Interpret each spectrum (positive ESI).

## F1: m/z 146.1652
146.165 [100] <C7H20N3+ precursor>
72.081 [81] <C4H10N+ (C3H10N2 lost)>
130.086 [32]
84.081 [29]
129.139 [23] <C7H17N2+ (NH3 lost)>
112.112 [19]
75.092 [12] <C3H11N2+ (C4H9N lost)>
58.065 [4] <C3H8N+ (C4H12N2 lost)>
-> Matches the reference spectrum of spermidine. Formula C7H19N3, ion [M+H]+, structure NCCCCNCCCN. Class: Organonitrogen compounds.

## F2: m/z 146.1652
72.081 [100] <C4H10N+ (C3H10N2 lost)>
84.081 [55]
146.165 [28] <C7H20N3+ precursor>
112.112 [20]
130.086 [15]
129.139 [12] <C7H17N2+ (NH3 lost)>
58.065 [8] <C3H8N+ (C4H12N2 lost)>
75.092 [6] <C3H11N2+ (C4H9N lost)>
-> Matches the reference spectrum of spermidine. Formula C7H19N3, ion [M+H]+, structure NCCCCNCCCN. Class: Organic nitrogen compounds > Organonitrogen compounds.

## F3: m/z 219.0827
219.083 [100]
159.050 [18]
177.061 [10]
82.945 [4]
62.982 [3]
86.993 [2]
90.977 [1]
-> Unknown.

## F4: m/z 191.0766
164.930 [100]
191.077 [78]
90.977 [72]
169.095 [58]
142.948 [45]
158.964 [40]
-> Not annotated.

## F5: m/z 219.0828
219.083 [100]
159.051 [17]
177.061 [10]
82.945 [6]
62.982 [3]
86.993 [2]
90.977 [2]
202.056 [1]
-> No confident match or formula.

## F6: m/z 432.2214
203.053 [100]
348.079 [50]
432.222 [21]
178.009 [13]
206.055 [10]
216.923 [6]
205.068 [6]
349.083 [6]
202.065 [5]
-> Not annotated.

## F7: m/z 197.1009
179.090 [100] <C6H12N4NaO+ (H2O lost)>
197.101 [55] <C6H14N4NaO2+ precursor>
138.053 [39] <C5H9NNaO2+ (CH5N3 lost)>
180.074 [26] <C6H11N3NaO2+ (NH3 lost)>
137.068 [24] <C5H10N2NaO+ (CH4N2O lost)>
162.064 [10]
-> C6H14N4O2, seen as [M+Na]+. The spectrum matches Arginine, N=C(N)NCCCC(N)C(=O)O (MSI level 2). Belongs to Organic acids and derivatives / Carboxylic acids and derivatives.

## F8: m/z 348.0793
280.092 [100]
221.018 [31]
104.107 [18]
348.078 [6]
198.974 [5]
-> No confident match or formula.

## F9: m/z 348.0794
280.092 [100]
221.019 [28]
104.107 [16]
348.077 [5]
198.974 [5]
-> Unassigned.

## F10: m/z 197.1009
197.101 [100] <C6H14N4NaO2+ precursor>
179.090 [95] <C6H12N4NaO+ (H2O lost)>
138.053 [28] <C5H9NNaO2+ (CH5N3 lost)>
180.074 [23] <C6H11N3NaO2+ (NH3 lost)>
137.069 [15] <C5H10N2NaO+ (CH4N2O lost)>
162.064 [7]
-> Level 2: Arginine | C6H14N4O2 | [M+Na]+ | C(CCC(N)C(=O)O)NC(=N)N Regioisomers cannot be ruled out by MS2. Class: Organic acids and derivatives / Carboxylic acids and derivatives.

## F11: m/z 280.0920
280.092 [100] <C8H20NNaO6P+ precursor>
221.019 [56] <C5H11NaO6P+ (C3H9N lost)>
104.107 [34] <C5H14NO+ choline>
86.096 [7] <C5H12N+ (C3H8NaO6P lost)>
-> Glycero-3-phosphocholine, C[N+](C)(C)CCOP(=O)([O-])OCC(O)CO; C8H20NO6P, [M+Na]+. No standard was run. Likely class: Glycerophospholipids. Confidence 0.98.
Structure candidates for C8H20NO6P [M+Na]+, most likely first: Glycero-3-phosphocholine, C[N+](C)(C)CCOP(=O)([O-])OCC(O)CO 0.98; something else 0.02

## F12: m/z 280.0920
280.092 [100] <C8H20NNaO6P+ precursor>
221.019 [53] <C5H11NaO6P+ (C3H9N lost)>
104.107 [32] <C5H14NO+ choline>
86.096 [7] <C5H12N+ (C3H8NaO6P lost)>
262.129 [3]
-> Glycero-3-phosphocholine, C[N+](C)(C)CCOP(=O)([O-])OCC(O)CO; C8H20NO6P, [M+Na]+. No standard was run. Likely class: Glycerophospholipids. Confidence 0.98.
Structure candidates for C8H20NO6P [M+Na]+, most likely first: Glycero-3-phosphocholine, C[N+](C)(C)CCOP(=O)([O-])OCC(O)CO 0.98; something else 0.02

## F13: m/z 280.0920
280.092 [100] <C8H20NNaO6P+ precursor>
221.019 [55] <C5H11NaO6P+ (C3H9N lost)>
104.107 [33] <C5H14NO+ choline>
86.096 [7] <C5H12N+ (C3H8NaO6P lost)>
-> Glycero-3-phosphocholine, C[N+](C)(C)CCOP(=O)([O-])OCC(O)CO; C8H20NO6P, [M+Na]+. No standard was run. Likely class: Glycerophospholipids. Confidence 0.98.
Structure candidates for C8H20NO6P [M+Na]+, most likely first: Glycero-3-phosphocholine, C[N+](C)(C)CCOP(=O)([O-])OCC(O)CO 0.98; something else 0.02

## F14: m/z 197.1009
197.101 [100] <C6H14N4NaO2+ precursor>
179.090 [94] <C6H12N4NaO+ (H2O lost)>
138.053 [25] <C5H9NNaO2+ (CH5N3 lost)>
180.074 [22] <C6H11N3NaO2+ (NH3 lost)>
137.069 [15] <C5H10N2NaO+ (CH4N2O lost)>
162.064 [6]
-> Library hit: Arginine; C6H14N4O2; [M+Na]+; OC(=O)C(N)CCCNC(=N)N. Belongs to Organic acids and derivatives > Carboxylic acids and derivatives.

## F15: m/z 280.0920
280.092 [100] <C8H20NNaO6P+ precursor>
221.019 [55] <C5H11NaO6P+ (C3H9N lost)>
104.107 [32] <C5H14NO+ choline>
86.096 [7] <C5H12N+ (C3H8NaO6P lost)>
-> Glycero-3-phosphocholine, C[N+](C)(C)CCOP(=O)([O-])OCC(O)CO; C8H20NO6P, [M+Na]+. No standard was run. Likely class: Glycerophospholipids. Confidence 0.98.
Structure candidates for C8H20NO6P [M+Na]+, most likely first: Glycero-3-phosphocholine, C[N+](C)(C)CCOP(=O)([O-])OCC(O)CO 0.98; something else 0.02

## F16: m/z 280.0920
280.092 [100] <C8H20NNaO6P+ precursor>
221.019 [52] <C5H11NaO6P+ (C3H9N lost)>
104.107 [33] <C5H14NO+ choline>
86.096 [8] <C5H12N+ (C3H8NaO6P lost)>
262.129 [3]
-> Glycero-3-phosphocholine, C[N+](C)(C)CCOP(=O)([O-])OCC(O)CO; C8H20NO6P, [M+Na]+. No standard was run. Likely class: Glycerophospholipids. Confidence 0.98.
Structure candidates for C8H20NO6P [M+Na]+, most likely first: Glycero-3-phosphocholine, C[N+](C)(C)CCOP(=O)([O-])OCC(O)CO 0.98; something else 0.02

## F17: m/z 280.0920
280.092 [100] <C8H20NNaO6P+ precursor>
221.019 [56] <C5H11NaO6P+ (C3H9N lost)>
104.107 [35] <C5H14NO+ choline>
86.096 [8] <C5H12N+ (C3H8NaO6P lost)>
-> Glycero-3-phosphocholine, C[N+](C)(C)CCOP(=O)([O-])OCC(O)CO; C8H20NO6P, [M+Na]+. No standard was run. Likely class: Glycerophospholipids. Confidence 0.98.
Structure candidates for C8H20NO6P [M+Na]+, most likely first: Glycero-3-phosphocholine, C[N+](C)(C)CCOP(=O)([O-])OCC(O)CO 0.98; something else 0.02

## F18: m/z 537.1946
280.092 [100] <C8H20NNaO6P+>
104.107 [66] <C5H14NO+>
221.019 [49]
86.096 [19] <C5H12N+>
537.195 [7] <C16H40N2NaO12P2+ precursor>
186.912 [5]
-> Ion formula C16H40N2NaO12P2+; adduct and structure open. Likely class: Glycerophospholipids. Confidence 0.97.

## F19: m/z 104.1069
104.107 [100] <C5H14NO+ precursor>
60.081 [13] <C3H10N+ (C2H4O lost)>
87.044 [6]
45.033 [4] <C2H5O+ (C3H9N lost)>
86.060 [2]
69.033 [2]
86.993 [1]
58.065 [1] <C3H8N+ (C2H6O lost)>
43.018 [1] <C2H3O+ (C3H11N lost)>
-> Ion formula C5H14NO+; adduct and structure open. Likely class: Organonitrogen compounds. May be an in-source fragment. Confidence 1.00.

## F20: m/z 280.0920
221.019 [100] <C5H11NaO6P+ (C3H9N lost)>
104.107 [89] <C5H14NO+ choline>
280.092 [88] <C8H20NNaO6P+ precursor>
86.096 [30] <C5H12N+ (C3H8NaO6P lost)>
-> Glycero-3-phosphocholine, C8H20NO6P, [M+Na]+, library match (level 2). SMILES C[N+](C)(C)CCOP(=O)([O-])OCC(O)CO. (Lipids and lipid-like molecules > Glycerophospholipids) May be an in-source fragment of F18.

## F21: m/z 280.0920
221.019 [100] <C5H11NaO6P+ (C3H9N lost)>
104.107 [93] <C5H14NO+ choline>
280.092 [89] <C8H20NNaO6P+ precursor>
86.096 [31] <C5H12N+ (C3H8NaO6P lost)>
-> Glycero-3-phosphocholine, C[N+](C)(C)CCOP(=O)([O-])OCC(O)CO; C8H20NO6P, [M+Na]+. No standard was run. Likely class: Glycerophospholipids. Confidence 0.98.
Structure candidates for C8H20NO6P [M+Na]+, most likely first: Glycero-3-phosphocholine, C[N+](C)(C)CCOP(=O)([O-])OCC(O)CO 0.98; something else 0.02

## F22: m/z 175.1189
175.119 [100] <C6H15N4O2+ precursor>
70.065 [22] <C4H8N+ (C2H7N3O2 lost)>
60.056 [21]
116.071 [17] <C5H10NO2+ (CH5N3 lost)>
130.098 [7] <C5H12N3O+ (CH3NO lost)>
158.092 [7] <C6H12N3O2+ (NH3 lost)>
112.087 [2] <C5H10N3+ (CH5NO2 lost)>
157.109 [2] <C6H13N4O+ (H2O lost)>
72.081 [2] <C4H10N+ (C2H5N3O2 lost)>
-> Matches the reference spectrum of Arginine. Formula C6H14N4O2, ion [M+H]+, structure N=C(N)NCCCC(N)C(=O)O. Compound class: Organic acids and derivatives / Carboxylic acids and derivatives.

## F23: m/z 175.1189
175.119 [100] <C6H15N4O2+ precursor>
70.065 [23] <C4H8N+ (C2H7N3O2 lost)>
60.056 [22]
116.071 [18] <C5H10NO2+ (CH5N3 lost)>
158.092 [7] <C6H12N3O2+ (NH3 lost)>
130.098 [7] <C5H12N3O+ (CH3NO lost)>
112.087 [2] <C5H10N3+ (CH5NO2 lost)>
72.081 [2] <C4H10N+ (C2H5N3O2 lost)>
157.108 [2] <C6H13N4O+ (H2O lost)>
-> Level 2: Arginine | C6H14N4O2 | [M+H]+ | N=C(N)NCCCC(N)C(=O)O. Belongs to Organic acids and derivatives / Carboxylic acids and derivatives.

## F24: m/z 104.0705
87.044 [100] <C4H7O2+ (NH3 lost)>
104.071 [75] <C4H10NO2+ precursor>
86.060 [40] <C4H8NO+ (H2O lost)>
69.034 [8] <C4H5O+ (H2O + NH3 lost)>
58.065 [4] <C3H8N+ (CH2O2 lost)>
-> Ion formula C4H10NO2+; adduct and structure open. Confidence 1.00.

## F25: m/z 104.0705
87.044 [100] <C4H7O2+ (NH3 lost)>
104.071 [79] <C4H10NO2+ precursor>
86.060 [40] <C4H8NO+ (H2O lost)>
69.033 [8] <C4H5O+ (H2O + NH3 lost)>
58.065 [5] <C3H8N+ (CH2O2 lost)>
43.018 [4] <C2H3O+ (C2H7NO lost)>
-> Ion formula C4H10NO2+; adduct and structure open. Confidence 1.00.

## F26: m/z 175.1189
70.065 [100] <C4H8N+ (C2H7N3O2 lost)>
175.119 [61] <C6H15N4O2+ precursor>
60.056 [41]
116.071 [24] <C5H10NO2+ (CH5N3 lost)>
130.097 [11] <C5H12N3O+ (CH3NO lost)>
158.092 [7] <C6H12N3O2+ (NH3 lost)>
72.081 [5] <C4H10N+ (C2H5N3O2 lost)>
-> C6H14N4O2, seen as [M+H]+. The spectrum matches Arginine, NC(CCCNC(=N)N)C(=O)O (MSI level 2). Compound class: Carboxylic acids and derivatives.

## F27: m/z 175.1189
70.065 [100] <C4H8N+ (C2H7N3O2 lost)>
112.076 [98]
175.120 [59] <C6H15N4O2+ precursor>
130.087 [44]
60.056 [39]
84.044 [32] <C4H6NO+ (C2H9N3O lost)>
116.071 [24] <C5H10NO2+ (CH5N3 lost)>
158.080 [19]
130.098 [11] <C5H12N3O+ (CH3NO lost)>
129.018 [10]
-> Arginine, NC(N)=NCCCC(N)C(=O)O; C6H14N4O2, [M+H]+. No standard was run. Likely class: Carboxylic acids and derivatives. Confidence 0.92.
Structure candidates for C6H14N4O2 [M+H]+, most likely first: Arginine, NC(N)=NCCCC(N)C(=O)O 0.92; something else 0.08

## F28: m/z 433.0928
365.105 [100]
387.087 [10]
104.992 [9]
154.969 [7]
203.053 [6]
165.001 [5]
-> No annotation.

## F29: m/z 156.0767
110.071 [100] <C5H8N3+ (CH2O2 lost)>
156.077 [97] <C6H10N3O2+ precursor>
111.055 [10] <C5H7N2O+ (CH3NO lost)>
95.060 [5] <C5H7N2+ (CH3NO2 lost)>
-> Ion formula C6H10N3O2+; adduct and structure open. Likely class: Carboxylic acids and derivatives. Confidence 1.00.

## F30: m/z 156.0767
110.071 [100] <C5H8N3+ histidine immonium>
156.077 [98] <C6H10N3O2+ precursor>
95.060 [6] <C5H7N2+ (CH3NO2 lost)>
-> histidine, NC(Cc1c[nH]cn1)C(=O)O; C6H9N3O2, [M+H]+. No standard was run. Likely class: Carboxylic acids and derivatives. Confidence 0.95.
Structure candidates for C6H9N3O2 [M+H]+, most likely first: histidine, NC(Cc1c[nH]cn1)C(=O)O 0.95; something else 0.05

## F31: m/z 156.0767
110.071 [100] <C5H8N3+ (CH2O2 lost)>
156.077 [91] <C6H10N3O2+ precursor>
109.063 [6]
95.060 [5] <C5H7N2+ (CH3NO2 lost)>
139.003 [5]
138.049 [4]
-> Ion formula C6H10N3O2+; adduct and structure open. Likely class: Carboxylic acids and derivatives. Confidence 1.00.

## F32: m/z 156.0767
110.071 [100] <C5H8N3+ (CH2O2 lost)>
156.077 [97] <C6H10N3O2+ precursor>
139.003 [16]
109.063 [9]
111.008 [7]
95.060 [6] <C5H7N2+ (CH3NO2 lost)>
138.048 [6]
111.055 [4] <C5H7N2O+ (CH3NO lost)>
-> Ion formula C6H10N3O2+; adduct and structure open. Likely class: Carboxylic acids and derivatives. Confidence 1.00.

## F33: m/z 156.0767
110.071 [100] <C5H8N3+ (CH2O2 lost)>
156.077 [84] <C6H10N3O2+ precursor>
139.003 [13]
95.060 [6] <C5H7N2+ (CH3NO2 lost)>
-> C6H10N3O2+; most likely C6H9N3O2 as [M+H]+. No structure assigned. Confidence 0.95.
Structure candidates for C6H9N3O2 [M+H]+, most likely first: histidine, NC(Cc1c[nH]cn1)C(=O)O 0.38; 3-(1-Pyrazolyl)-alanine, NC(Cn1cccn1)C(=O)O 0.04; something else 0.58

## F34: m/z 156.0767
110.071 [100] <C5H8N3+ (CH2O2 lost)>
156.077 [97] <C6H10N3O2+ precursor>
111.055 [8] <C5H7N2O+ (CH3NO lost)>
139.003 [7]
95.060 [5] <C5H7N2+ (CH3NO2 lost)>
109.063 [4]
-> Ion formula C6H10N3O2+; adduct and structure open. Likely class: Carboxylic acids and derivatives. Confidence 1.00.

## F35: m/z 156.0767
110.071 [100] <C5H8N3+ histidine immonium>
156.077 [94] <C6H10N3O2+ precursor>
95.060 [5] <C5H7N2+ (CH3NO2 lost)>
-> histidine, NC(Cc1c[nH]cn1)C(=O)O; C6H9N3O2, [M+H]+. No standard was run. Likely class: Carboxylic acids and derivatives. Confidence 0.95.
Structure candidates for C6H9N3O2 [M+H]+, most likely first: histidine, NC(Cc1c[nH]cn1)C(=O)O 0.95; something else 0.05

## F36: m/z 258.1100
104.107 [100] <C5H14NO+ (C3H7O5P lost)>
258.110 [85] <C8H21NO6P+ precursor>
125.000 [10] <C2H6O4P+ (C6H15NO2 lost)>
184.073 [8] <C5H15NO4P+ (C3H6O2 lost)>
86.096 [6] <C5H12N+ (C3H9O6P lost)>
-> Putatively Glycero-3-phosphocholine (C8H21NO6P, [M]+): C[N+](C)(C)CCOP(=O)(O)OCC(O)CO. (Lipids and lipid-like molecules > Glycerophospholipids).

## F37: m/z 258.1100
104.107 [100] <C5H14NO+ (C3H7O5P lost)>
125.000 [30] <C2H6O4P+ (C6H15NO2 lost)>
258.110 [28] <C8H21NO6P+ precursor>
86.096 [25] <C5H12N+ (C3H9O6P lost)>
184.073 [15] <C5H15NO4P+ (C3H6O2 lost)>
60.081 [9] <C3H10N+ (C5H11O6P lost)>
84.081 [4]
-> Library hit: Glycero-3-phosphocholine; C8H20NO6P; [M+H]+; C(OP(=O)([O-])OCC[N+](C)(C)C)C(O)CO. Compound class: Lipids and lipid-like molecules > Glycerophospholipids.

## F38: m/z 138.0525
138.053 [100] <C5H9NNaO2+ precursor>
68.997 [36] <C3HO2+ (C2H8NNa lost)>
111.008 [21]
77.028 [7]
120.044 [6]
-> Ion formula C5H9NNaO2+; adduct and structure open. May be an in-source fragment. Confidence 0.93.
